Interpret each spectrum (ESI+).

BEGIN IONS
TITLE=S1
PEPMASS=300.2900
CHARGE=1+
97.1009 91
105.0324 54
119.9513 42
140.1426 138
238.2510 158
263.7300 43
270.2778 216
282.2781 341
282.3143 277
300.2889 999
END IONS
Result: Ion C18H38NO2+, likely [M+H]+ of C18H37NO2; structure open. It comes off at 30.3 min.
Peak formulas, by exact mass: 300.2889 C18H38NO2+ precursor | 282.2781 C18H36NO+ loss of H2O | 270.2778 C17H36NO+ loss of CH2O | 238.2510 C16H32N+ loss of C2H6O2 | 140.1426 C9H18N+ loss of C9H20O2 | 97.1009 C7H13+

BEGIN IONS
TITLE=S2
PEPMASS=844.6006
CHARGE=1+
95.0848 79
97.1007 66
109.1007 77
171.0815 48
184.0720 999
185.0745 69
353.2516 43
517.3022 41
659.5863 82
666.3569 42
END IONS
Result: Ion C46H87NO10P+, likely [M+H]+ of C46H86NO10P; structure open. Likely class: Glycerophospholipids. It comes off at 30.3 min.
Peak formulas, by exact mass: 353.2516 C17H37O7+ | 184.0720 C5H15NO4P+ | 109.1007 C8H13+ | 97.1007 C7H13+ | 95.0848 C7H11+

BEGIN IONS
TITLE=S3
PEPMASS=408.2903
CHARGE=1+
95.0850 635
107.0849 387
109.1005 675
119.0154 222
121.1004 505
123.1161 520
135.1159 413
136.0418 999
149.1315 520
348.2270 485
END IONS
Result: Ion C24H42NO2S+, likely [M+H]+ of C24H41NO2S; structure open. Likely class: Prenol lipids. It comes off at 30.4 min.
Possible structures for C24H41NO2S [M+H]+ (probability): COC(=O)C(N)CSCC=C(C)CCC=C(C)CCC=C(C)CCC=C(C)C, p=33% | COC(=O)C(CS)NCC=C(C)CCC=C(C)CCC=C(C)CCC=C(C)C, p=5% | COC(=O)C(N)CSC(C=C(C)CCC=C(C)C)CC=C(C)CCC=C(C)C, p=3% | not listed, p=59%
Peak formulas, by exact mass: 149.1315 C11H17+ | 136.0418 C4H10NO2S+ | 135.1159 C10H15+ | 123.1161 C9H15+ | 121.1004 C9H13+ | 119.0154 C4H7O2S+ | 109.1005 C8H13+ | 107.0849 C8H11+ | 95.0850 C7H11+

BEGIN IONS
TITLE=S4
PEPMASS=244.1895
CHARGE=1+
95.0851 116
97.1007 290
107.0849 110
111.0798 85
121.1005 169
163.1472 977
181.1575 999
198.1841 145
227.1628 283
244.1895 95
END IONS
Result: Composition C13H26NO3+; not identified further. It comes off at 30.7 min.
Peak formulas, by exact mass: 244.1895 C13H26NO3+ precursor | 227.1628 C13H23O3+ loss of NH3 | 198.1841 C12H24NO+ loss of CH2O2 | 181.1575 C12H21O+ loss of CH5NO2 | 163.1472 C12H19+ loss of CH7NO3 | 121.1005 C9H13+ loss of C4H13NO3 | 111.0798 C7H11O+ loss of C6H15NO2 | 107.0849 C8H11+ loss of C5H15NO3 | 97.1007 C7H13+ loss of C6H13NO3 | 95.0851 C7H11+ loss of C6H15NO3

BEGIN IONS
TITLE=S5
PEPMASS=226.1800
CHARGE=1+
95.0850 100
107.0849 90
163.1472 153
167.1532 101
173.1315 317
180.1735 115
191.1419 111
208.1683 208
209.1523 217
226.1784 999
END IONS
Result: Composition C13H24NO2+; not identified further. It comes off at 30.7 min.
Peak formulas, by exact mass: 226.1784 C13H24NO2+ precursor | 209.1523 C13H21O2+ loss of NH3 | 208.1683 C13H22NO+ loss of H2O | 191.1419 C13H19O+ loss of H2O + NH3 | 180.1735 C12H22N+ loss of CH2O2 | 173.1315 C13H17+ loss of 2 H2O + NH3 | 163.1472 C12H19+ loss of CH5NO2 | 107.0849 C8H11+ loss of C5H13NO2 | 95.0850 C7H11+ loss of C6H13NO2

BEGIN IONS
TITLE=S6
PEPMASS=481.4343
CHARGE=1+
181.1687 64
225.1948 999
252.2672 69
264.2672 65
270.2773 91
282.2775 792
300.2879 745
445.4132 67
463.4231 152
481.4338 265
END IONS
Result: Best formula C29H56N2O3 as [M+H]+; not identified further. It comes off at 30.9 min.
Peak formulas, by exact mass: 481.4338 C29H57N2O3+ precursor | 463.4231 C29H55N2O2+ loss of H2O | 445.4132 C29H53N2O+ loss of 2 H2O | 300.2879 C18H38NO2+ loss of C11H19NO | 282.2775 C18H36NO+ loss of C11H21NO2 | 270.2773 C17H36NO+ | 264.2672 C18H34N+ | 252.2672 C17H34N+ | 225.1948 C13H25N2O+ | 181.1687 C11H21N2+

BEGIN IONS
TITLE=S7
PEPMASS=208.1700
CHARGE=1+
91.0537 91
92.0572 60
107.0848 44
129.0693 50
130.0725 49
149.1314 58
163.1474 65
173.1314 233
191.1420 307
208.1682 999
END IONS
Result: Composition C13H22NO+; not identified further. It comes off at 31.1 min.
Peak formulas, by exact mass: 208.1682 C13H22NO+ precursor | 191.1420 C13H19O+ loss of NH3 | 173.1314 C13H17+ loss of H2O + NH3 | 163.1474 C12H19+ loss of CH3NO | 149.1314 C11H17+ loss of C2H5NO | 107.0848 C8H11+ loss of C5H11NO | 91.0537 C7H7+ loss of C6H15NO

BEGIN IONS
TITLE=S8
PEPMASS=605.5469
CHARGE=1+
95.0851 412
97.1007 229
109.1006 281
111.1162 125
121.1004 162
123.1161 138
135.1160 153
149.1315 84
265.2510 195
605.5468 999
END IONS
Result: Ion C39H73O4+, likely [M+H-H2O]+ of C39H74O5; structure open. Likely class: Glycerolipids. It comes off at 31.2 min.
Peak formulas, by exact mass: 605.5468 C39H73O4+ precursor | 265.2510 C18H33O+ | 149.1315 C11H17+ | 135.1160 C10H15+ | 123.1161 C9H15+ | 121.1004 C9H13+ | 111.1162 C8H15+ | 109.1006 C8H13+ | 97.1007 C7H13+ | 95.0851 C7H11+

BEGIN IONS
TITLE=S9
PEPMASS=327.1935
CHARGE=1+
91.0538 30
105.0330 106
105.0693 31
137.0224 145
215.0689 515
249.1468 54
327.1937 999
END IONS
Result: Composition C21H27O3+; not identified further. Likely class: Benzene and substituted derivatives. It comes off at 31.2 min.
Peak formulas, by exact mass: 327.1937 C21H27O3+ precursor | 249.1468 C15H21O3+ loss of C6H6 | 215.0689 C13H11O3+ loss of C8H16 | 137.0224 C7H5O3+ loss of C14H22 | 105.0693 C8H9+ | 105.0330 C7H5O+ | 91.0538 C7H7+

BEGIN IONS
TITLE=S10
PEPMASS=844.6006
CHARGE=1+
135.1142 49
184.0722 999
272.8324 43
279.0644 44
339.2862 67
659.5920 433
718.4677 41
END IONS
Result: Level 3: PS 40:2 | C46H86NO10P | [M+H]+. Only the total of carbons and double bonds is known. It comes off at 31.4 min.
Peak formulas, by exact mass: 659.5920 C43H79O4+ loss of C3H8NO6P | 339.2862 C21H39O3+ | 279.0644 C17H11O4+

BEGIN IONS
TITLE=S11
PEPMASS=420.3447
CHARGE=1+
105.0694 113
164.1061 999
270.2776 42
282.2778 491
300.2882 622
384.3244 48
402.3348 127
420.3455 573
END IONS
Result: Ion C26H46NO3+, likely [M+H]+ of C26H45NO3; structure open. It comes off at 31.9 min.
Peak formulas, by exact mass: 420.3455 C26H46NO3+ precursor | 402.3348 C26H44NO2+ loss of H2O | 384.3244 C26H42NO+ loss of 2 H2O | 300.2882 C18H38NO2+ loss of C8H8O | 282.2778 C18H36NO+ loss of C8H10O2 | 270.2776 C17H36NO+ loss of C9H10O2 | 164.1061 C10H14NO+ | 105.0694 C8H9+

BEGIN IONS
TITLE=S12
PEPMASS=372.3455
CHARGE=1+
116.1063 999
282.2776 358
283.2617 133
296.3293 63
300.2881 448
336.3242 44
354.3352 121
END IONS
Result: Ion C22H46NO3+, likely [M+H]+ of C22H45NO3; structure open. It comes off at 31.9 min.
Peak formulas, by exact mass: 354.3352 C22H44NO2+ loss of H2O | 336.3242 C22H42NO+ loss of 2 H2O | 300.2881 C18H38NO2+ loss of C4H8O | 296.3293 C20H42N+ loss of C2H4O3 | 283.2617 C18H35O2+ loss of C4H11NO | 282.2776 C18H36NO+ loss of C4H10O2 | 116.1063 C6H14NO+

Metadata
Source: Homo sapiens
MS platform: LTQ Orbitrap Velos
This injection: method: lipidomics, positive mode, LC-MS/MS, LTQ Orbitrap Velos; treatment: icMERS-CoV infection; extract: MPLEx chloroform/methanol, lipid phase; time: 48 h; material: primary human airway epithelial cells
Data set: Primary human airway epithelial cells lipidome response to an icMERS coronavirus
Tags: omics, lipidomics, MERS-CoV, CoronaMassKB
